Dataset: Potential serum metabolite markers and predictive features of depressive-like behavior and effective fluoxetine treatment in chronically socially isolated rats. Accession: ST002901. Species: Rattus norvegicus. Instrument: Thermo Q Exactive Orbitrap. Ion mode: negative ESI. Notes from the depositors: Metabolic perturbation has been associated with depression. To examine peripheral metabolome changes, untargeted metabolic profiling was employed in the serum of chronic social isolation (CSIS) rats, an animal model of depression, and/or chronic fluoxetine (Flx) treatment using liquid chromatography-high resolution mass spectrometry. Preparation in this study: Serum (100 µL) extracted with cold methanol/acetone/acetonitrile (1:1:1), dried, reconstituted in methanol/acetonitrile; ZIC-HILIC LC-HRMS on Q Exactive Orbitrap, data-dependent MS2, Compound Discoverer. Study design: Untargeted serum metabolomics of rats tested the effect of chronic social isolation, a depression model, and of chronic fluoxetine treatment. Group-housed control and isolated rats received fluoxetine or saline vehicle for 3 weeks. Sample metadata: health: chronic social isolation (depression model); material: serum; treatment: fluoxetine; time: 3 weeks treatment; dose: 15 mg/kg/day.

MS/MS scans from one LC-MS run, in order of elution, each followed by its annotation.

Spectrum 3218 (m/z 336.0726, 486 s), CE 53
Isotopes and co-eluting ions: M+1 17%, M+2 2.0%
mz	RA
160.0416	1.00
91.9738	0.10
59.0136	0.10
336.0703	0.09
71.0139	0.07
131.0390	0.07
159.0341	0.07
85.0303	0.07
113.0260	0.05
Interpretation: Ion C15H14NO8-, likely [M-H]- of C15H15NO8; structure open. Class: Organooxygen compounds. Confidence 0.94.

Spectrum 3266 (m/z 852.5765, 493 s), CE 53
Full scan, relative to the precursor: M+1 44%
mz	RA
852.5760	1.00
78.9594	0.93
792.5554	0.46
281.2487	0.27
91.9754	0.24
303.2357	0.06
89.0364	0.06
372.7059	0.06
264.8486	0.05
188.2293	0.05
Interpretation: Head-group and chain ions give phosphatidylcholine: PC 18:1_20:4, C46H82NO8P, [M+HCOO]-.

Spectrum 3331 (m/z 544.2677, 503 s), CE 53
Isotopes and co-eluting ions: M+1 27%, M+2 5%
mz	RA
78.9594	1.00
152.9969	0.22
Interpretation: Fragments: 152.9969 C3H6O5P-, 78.9594 O3P-. Ion C26H43NO9P-, likely [M-H]- of C26H44NO9P; structure open. Confidence 0.96.

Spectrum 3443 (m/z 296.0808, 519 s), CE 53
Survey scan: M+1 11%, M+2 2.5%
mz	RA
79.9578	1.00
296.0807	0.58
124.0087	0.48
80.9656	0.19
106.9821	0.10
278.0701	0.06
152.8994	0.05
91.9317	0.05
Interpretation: Assigned ions: 106.9821 C2H3O3S-, 80.9656 HO3S-. Ion C10H18NO7S-, likely [M-H]- of C10H19NO7S; structure open. Confidence 0.98.

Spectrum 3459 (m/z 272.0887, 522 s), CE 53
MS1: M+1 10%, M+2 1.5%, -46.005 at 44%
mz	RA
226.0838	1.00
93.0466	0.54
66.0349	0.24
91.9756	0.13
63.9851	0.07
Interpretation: Ion formula C10H14N3O6-; adduct and structure open. Confidence 0.99.

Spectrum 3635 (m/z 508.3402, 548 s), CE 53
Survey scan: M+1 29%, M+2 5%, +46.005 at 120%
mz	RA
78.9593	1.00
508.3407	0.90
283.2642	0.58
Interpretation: Fragments: 283.2642 C18H35O2-, 78.9593 O3P-. Best ion formula, uncertain: C25H51NO7P-. Confidence 0.83.

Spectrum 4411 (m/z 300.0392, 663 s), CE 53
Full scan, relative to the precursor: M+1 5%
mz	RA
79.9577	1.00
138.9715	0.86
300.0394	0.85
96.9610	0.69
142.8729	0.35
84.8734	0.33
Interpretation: Fragment formulas: 138.9715 C2H3O5S-, 96.9610 HO4S-. Ion C8H14NO9S-, likely [M-H]- of C8H15NO9S; structure open. Confidence 0.99.
Possible structures for C8H15NO9S [M-H]- (probability): N-Acetylglucosamine 6-sulfate, CC(=O)NC1C(O)OC(COS(=O)(=O)O)C(O)C1O: 0.30; N-Acetylgalactosamine 6-sulfate, CC(=O)NC(C=O)C(O)C(O)C(O)COS(=O)(=O)O: 0.04; N-acetyl-d-galactosamine 4-sulfate, CC(=O)NC(C=O)C(O)C(OS(=O)(=O)O)C(O)CO: 0.04; none of these: 0.62

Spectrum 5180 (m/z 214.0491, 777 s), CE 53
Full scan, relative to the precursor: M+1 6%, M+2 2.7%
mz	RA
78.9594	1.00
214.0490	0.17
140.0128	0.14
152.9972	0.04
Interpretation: Ion formula C5H13NO6P-; adduct and structure open. Class: Glycerophospholipids. Confidence 1.00.

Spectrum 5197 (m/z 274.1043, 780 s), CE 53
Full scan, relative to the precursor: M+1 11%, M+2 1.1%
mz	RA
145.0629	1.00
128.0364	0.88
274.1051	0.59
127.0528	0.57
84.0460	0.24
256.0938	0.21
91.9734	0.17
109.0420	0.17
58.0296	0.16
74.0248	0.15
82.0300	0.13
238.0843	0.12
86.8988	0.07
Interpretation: Ion formula C10H16N3O6-; adduct and structure open. Class: Carboxylic acids and derivatives. Confidence 1.00.

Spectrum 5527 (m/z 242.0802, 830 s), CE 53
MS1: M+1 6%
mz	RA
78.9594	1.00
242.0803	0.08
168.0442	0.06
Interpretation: Ion C7H17NO6P-, likely [M-H]- of C7H18NO6P; structure open. Confidence 1.00.
Possible structures for C7H18NO6P [M-H]- (probability): CN(C)CCOP(=O)(O)OCC(O)CO: 0.30; none of these: 0.70

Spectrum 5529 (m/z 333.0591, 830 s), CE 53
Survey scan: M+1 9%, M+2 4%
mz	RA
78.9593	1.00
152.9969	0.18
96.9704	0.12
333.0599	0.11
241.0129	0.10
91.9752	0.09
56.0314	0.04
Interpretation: Ion C9H18O11P-, likely [M-H]- of C9H19O11P; structure open. Confidence 0.99.
Possible structures for C9H19O11P [M-H]- (probability): Glycerylphosphoinositol, O=P(O)(OCC(O)CO)OC1C(O)C(O)C(O)C(O)C1O: 0.38; O=P(O)(OCC(O)CO)OC1OC(CO)C(O)C(O)C1O: 0.05; O=P(O)(OC(CO)CO)OC1C(O)C(O)C(O)C(O)C1O (in silico): 0.03; none of these: 0.54

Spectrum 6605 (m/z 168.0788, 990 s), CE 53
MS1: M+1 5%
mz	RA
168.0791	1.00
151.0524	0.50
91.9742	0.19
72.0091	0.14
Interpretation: Ion C7H10N3O2-, likely [M-H]- of C7H11N3O2; structure open. Confidence 0.91.
Possible structures for C7H11N3O2 [M-H]- (probability): 3-methylhistidine, Cn1cncc1CC(N)C(=O)O: 0.24; 1-Methyl-L-histidine, Cn1cnc(CC(N)C(=O)O)c1: 0.23; none of these: 0.53
